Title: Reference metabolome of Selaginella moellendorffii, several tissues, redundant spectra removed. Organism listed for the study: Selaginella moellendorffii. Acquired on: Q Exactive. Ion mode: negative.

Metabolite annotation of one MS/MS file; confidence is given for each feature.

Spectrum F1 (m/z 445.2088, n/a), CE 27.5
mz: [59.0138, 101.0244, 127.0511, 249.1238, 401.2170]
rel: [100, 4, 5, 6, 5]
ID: The ion is C21H33O10-. Class: Fatty Acyls.
Fragment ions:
101.0244 = C4H5O3-
59.0138 = C2H3O2-

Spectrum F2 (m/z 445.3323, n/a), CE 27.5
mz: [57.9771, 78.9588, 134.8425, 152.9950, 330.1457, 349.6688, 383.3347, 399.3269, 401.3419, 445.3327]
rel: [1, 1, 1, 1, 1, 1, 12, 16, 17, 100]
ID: The ion is C28H45O4-. Class: Steroids and steroid derivatives.
Fragment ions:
445.3327 = C28H45O4- precursor
401.3419 = C27H45O2- (CO2 lost)
399.3269 = C27H43O2- (CH2O2 lost)

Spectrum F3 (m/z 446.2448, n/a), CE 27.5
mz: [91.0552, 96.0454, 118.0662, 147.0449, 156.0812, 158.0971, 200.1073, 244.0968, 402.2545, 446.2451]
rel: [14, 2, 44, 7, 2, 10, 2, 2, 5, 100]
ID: C27H32N3O3-; most likely C27H33N3O3 as [M-H]-. No structure assigned. Class: Carboxylic acids and derivatives.
Fragment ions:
446.2451 = C27H32N3O3- precursor
402.2545 = C26H32N3O- (CO2 lost)
158.0971 = C11H12N-
156.0812 = C11H10N-
147.0449 = C9H7O2-
118.0662 = C8H8N-
96.0454 = C5H6NO-
91.0552 = C7H7-

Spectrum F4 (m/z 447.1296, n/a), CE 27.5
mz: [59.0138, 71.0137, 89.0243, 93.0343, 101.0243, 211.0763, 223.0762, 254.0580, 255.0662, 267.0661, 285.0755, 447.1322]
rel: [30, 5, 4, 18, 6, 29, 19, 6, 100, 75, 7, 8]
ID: C22H23O10-; most likely C22H24O10 as [M-H]-. No structure assigned.
Ranked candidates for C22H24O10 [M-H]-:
O=C(O)c1ccc2c(c1)C(COC1OC(CO)C(O)C(O)C1O)C(c1ccc(O)cc1)O2 (in silico) (7%)
O=C(OC1OC(CO)C(O)C(O)C1O)c1ccc2c(c1)C(CO)C(c1ccc(O)cc1)O2 (in silico) (3%)
other (90%)
Fragment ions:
447.1322 = C22H23O10- precursor
267.0661 = C16H11O4-
255.0662 = C15H11O4-
223.0762 = C15H11O2-
211.0763 = C14H11O2-
101.0243 = C4H5O3-
93.0343 = C6H5O-
89.0243 = C3H5O3-
71.0137 = C3H3O2-
59.0138 = C2H3O2-

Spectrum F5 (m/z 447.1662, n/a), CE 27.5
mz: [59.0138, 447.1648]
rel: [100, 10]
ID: Ion formula probably C23H27O9-.
Ranked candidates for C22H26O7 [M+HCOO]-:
CC(=O)OCC12C(=O)CC(C)C3(CC(c4ccoc4)OC3=O)C1CCCC21CO1 (42%)
CC(=O)OCC1(C(=O)C(O)c2ccoc2)C(C)CCC23COC(=O)C2=CCCC31 (4%)
other (54%)
Fragment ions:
447.1648 = C23H27O9- precursor
59.0138 = C2H3O2-

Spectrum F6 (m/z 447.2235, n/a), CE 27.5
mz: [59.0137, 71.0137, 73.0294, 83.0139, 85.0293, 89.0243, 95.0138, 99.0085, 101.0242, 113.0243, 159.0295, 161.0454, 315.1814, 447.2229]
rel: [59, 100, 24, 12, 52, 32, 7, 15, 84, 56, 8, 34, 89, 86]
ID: C21H35O10-; most likely C21H36O10 as [M-H]-. No structure assigned. Class: Prenol lipids.
Fragment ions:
447.2229 = C21H35O10- precursor
315.1814 = C16H27O6-
161.0454 = C6H9O5-
159.0295 = C6H7O5-
113.0243 = C5H5O3-
101.0242 = C4H5O3-
99.0085 = C4H3O3-
95.0138 = C5H3O2-
89.0243 = C3H5O3-
85.0293 = C4H5O2-
83.0139 = C4H3O2-
73.0294 = C3H5O2-
71.0137 = C3H3O2-
59.0137 = C2H3O2-

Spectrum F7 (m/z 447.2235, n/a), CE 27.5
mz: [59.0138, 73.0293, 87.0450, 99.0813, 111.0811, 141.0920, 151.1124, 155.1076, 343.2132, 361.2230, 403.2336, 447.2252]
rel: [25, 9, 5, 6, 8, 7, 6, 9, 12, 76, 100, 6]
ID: C21H35O10-; most likely C21H36O10 as [M-H]-. No structure assigned.
Fragment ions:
447.2252 = C21H35O10- precursor
403.2336 = C20H35O8- (CO2 lost)
361.2230 = C18H33O7- (C3H2O3 lost)
343.2132 = C18H31O6-
155.1076 = C9H15O2-
151.1124 = C10H15O-
141.0920 = C8H13O2-
111.0811 = C7H11O-
99.0813 = C6H11O-
87.0450 = C4H7O2-
73.0293 = C3H5O2-
59.0138 = C2H3O2-

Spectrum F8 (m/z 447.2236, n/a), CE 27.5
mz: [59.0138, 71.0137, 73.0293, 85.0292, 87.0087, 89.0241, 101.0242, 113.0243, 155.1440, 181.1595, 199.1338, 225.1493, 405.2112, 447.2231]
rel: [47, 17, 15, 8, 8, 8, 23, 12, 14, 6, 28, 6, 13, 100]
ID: C21H35O10-; most likely C21H36O10 as [M-H]-. No structure assigned.
Fragment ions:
447.2231 = C21H35O10- precursor
225.1493 = C13H21O3-
199.1338 = C11H19O3-
181.1595 = C12H21O-
155.1440 = C10H19O-
113.0243 = C5H5O3-
101.0242 = C4H5O3-
89.0241 = C3H5O3-
87.0087 = C3H3O3-
85.0292 = C4H5O2-
73.0293 = C3H5O2-
71.0137 = C3H3O2-
59.0138 = C2H3O2-

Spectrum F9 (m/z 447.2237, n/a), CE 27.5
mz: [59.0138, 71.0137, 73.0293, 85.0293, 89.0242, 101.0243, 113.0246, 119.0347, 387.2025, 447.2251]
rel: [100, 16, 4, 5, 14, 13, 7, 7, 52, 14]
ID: The ion is C21H35O10-. Class: Prenol lipids.
Fragment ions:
447.2251 = C21H35O10- precursor
387.2025 = C19H31O8- (C2H4O2 lost)
119.0347 = C4H7O4-
113.0246 = C5H5O3-
101.0243 = C4H5O3-
89.0242 = C3H5O3-
85.0293 = C4H5O2-
73.0293 = C3H5O2-
71.0137 = C3H3O2-
59.0138 = C2H3O2-

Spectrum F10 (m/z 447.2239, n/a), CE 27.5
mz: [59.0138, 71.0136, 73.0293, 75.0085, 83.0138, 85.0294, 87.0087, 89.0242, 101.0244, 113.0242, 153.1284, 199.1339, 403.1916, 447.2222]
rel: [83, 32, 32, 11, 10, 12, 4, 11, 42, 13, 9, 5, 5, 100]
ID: C21H35O10-; most likely C21H36O10 as [M-H]-. No structure assigned. Class: Prenol lipids.
Fragment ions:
447.2222 = C21H35O10- precursor
199.1339 = C11H19O3-
153.1284 = C10H17O-
113.0242 = C5H5O3-
101.0244 = C4H5O3-
89.0242 = C3H5O3-
87.0087 = C3H3O3-
85.0294 = C4H5O2-
83.0138 = C4H3O2-
75.0085 = C2H3O3-
73.0293 = C3H5O2-
71.0136 = C3H3O2-
59.0138 = C2H3O2-

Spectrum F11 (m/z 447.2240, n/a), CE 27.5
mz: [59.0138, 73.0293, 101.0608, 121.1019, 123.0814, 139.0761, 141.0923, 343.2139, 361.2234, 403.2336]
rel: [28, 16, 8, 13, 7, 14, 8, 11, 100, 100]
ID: C21H35O10-; most likely C21H36O10 as [M-H]-. No structure assigned.
Fragment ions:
403.2336 = C20H35O8- (CO2 lost)
361.2234 = C18H33O7- (C3H2O3 lost)
343.2139 = C18H31O6-
141.0923 = C8H13O2-
139.0761 = C8H11O2-
123.0814 = C8H11O-
121.1019 = C9H13-
101.0608 = C5H9O2-
73.0293 = C3H5O2-
59.0138 = C2H3O2-

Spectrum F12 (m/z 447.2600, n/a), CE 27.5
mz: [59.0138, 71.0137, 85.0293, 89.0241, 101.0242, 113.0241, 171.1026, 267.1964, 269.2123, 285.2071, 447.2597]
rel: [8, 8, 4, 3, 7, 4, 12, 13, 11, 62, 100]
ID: The ion is C22H39O9-.
Fragment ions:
447.2597 = C22H39O9- precursor
285.2071 = C16H29O4-
269.2123 = C16H29O3-
267.1964 = C16H27O3-
171.1026 = C9H15O3-
113.0241 = C5H5O3-
101.0242 = C4H5O3-
89.0241 = C3H5O3-
85.0293 = C4H5O2-
71.0137 = C3H3O2-
59.0138 = C2H3O2-
